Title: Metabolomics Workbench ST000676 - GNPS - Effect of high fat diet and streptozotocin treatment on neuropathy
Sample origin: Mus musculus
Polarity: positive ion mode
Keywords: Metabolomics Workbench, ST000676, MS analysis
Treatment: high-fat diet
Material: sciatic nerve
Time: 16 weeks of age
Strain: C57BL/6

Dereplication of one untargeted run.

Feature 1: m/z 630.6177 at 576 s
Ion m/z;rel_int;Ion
107.0888;1;
252.2650;2;
264.2682;17;C18H34N+
282.2863;4;
352.3574;3;C23H46NO+
390.3722;2;C26H48NO+
612.5829;5;C42H76O2+•
612.6018;5;
612.6227;15;
630.6130;100;precursor
Annotation?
Lipid: Cer 18:1;O2/24:1 (C42H81NO3, [M+H-H2O]+).

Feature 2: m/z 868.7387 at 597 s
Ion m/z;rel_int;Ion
233.1890;2;
285.2279;3;
287.2374;2;
311.2584;2;
313.2717;2;
337.2743;2;C21H37O3+
339.2895;2;C21H39O3+
521.4559;4;C33H61O4+
523.4722;6;C33H63O4+
547.4730;25;
549.4881;23;C35H65O4+
569.4582;18;C37H61O4+
571.4726;18;C37H63O4+
573.4899;5;
575.5027;3;C37H67O4+
595.4723;9;C39H63O4+
597.4876;9;C39H65O4+
599.5026;5;C39H67O4+
601.5191;52;C39H69O4+
603.5357;8;
623.5045;8;C41H67O4+
625.5167;2;C41H69O4+
833.7040;3;C55H93O5+
851.7140;21;C55H95O6+
868.7385;100;precursor
Which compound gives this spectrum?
Ion formula C55H98NO6+; adduct and structure open. Class: Glycerolipids. Estimated probability 0.99.

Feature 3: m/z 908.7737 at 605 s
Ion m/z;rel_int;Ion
203.1781;1;
269.2276;1;
287.2356;1;C20H31O+
325.2745;1;C20H37O3+
337.2739;2;C21H37O3+
561.4849;2;C36H65O4+
563.5059;1;
575.5012;2;C37H67O4+
575.5223;1;
587.5023;25;C38H67O4+
589.5153;3;C38H69O4+
599.5031;2;C39H67O4+
601.5148;2;C39H69O4+
609.4829;2;C40H65O4+
611.4982;8;
613.5199;1;
623.4980;7;
635.5018;2;C42H67O4+
637.5215;1;
649.5204;1;C43H69O4+
826.6965;1;
891.7429;11;C58H99O6+
908.7703;100;precursor
Which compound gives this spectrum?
triacylglycerol; TG 55:7; C58H98O6; [M+NH4]+.

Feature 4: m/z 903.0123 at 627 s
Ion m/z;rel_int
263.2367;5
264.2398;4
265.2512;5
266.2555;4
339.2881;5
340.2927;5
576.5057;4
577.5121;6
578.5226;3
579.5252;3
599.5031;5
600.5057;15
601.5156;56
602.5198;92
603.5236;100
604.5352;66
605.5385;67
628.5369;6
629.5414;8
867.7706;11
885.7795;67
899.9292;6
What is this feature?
No annotation.

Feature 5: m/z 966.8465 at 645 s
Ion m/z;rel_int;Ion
601.5062;2;
603.5474;2;C43H71O+
617.5478;3;C40H73O4+
619.5661;7;C40H75O4+
623.5093;2;
627.5375;2;
631.5667;2;
645.5717;5;
645.6005;2;C39H81O6+
651.5311;2;C43H71O4+
653.5499;1;C43H73O4+
653.5714;1;
655.5698;2;
657.5851;1;
665.5389;1;
667.5364;1;
667.5713;2;
679.5644;2;C45H75O4+
881.7720;3;C61H101O3+
883.7783;2;
884.7729;31;C56H102NO6+
884.8327;1;
908.7652;2;C58H102NO6+
908.7955;2;
949.8189;6;C62H109O6+
949.8561;2;
966.8412;100;precursor
Best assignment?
Ion formula C62H112NO6+; adduct and structure open. Class: Glycerolipids. Estimated probability 0.98.

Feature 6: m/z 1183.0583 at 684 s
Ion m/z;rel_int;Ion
575.5024;2;
577.5164;1;
601.5164;11;
603.5335;17;
605.5494;2;
629.5493;1;
881.7626;4;
883.7738;27;C57H103O6+
885.7897;6;C57H105O6+
909.7913;3;C59H105O6+
1166.0319;5;C75H137O8+
1183.0581;100;precursor
Best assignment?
Ion C75H140NO8+, likely [M+NH4]+ of C75H136O8; structure open. Estimated probability 0.94.
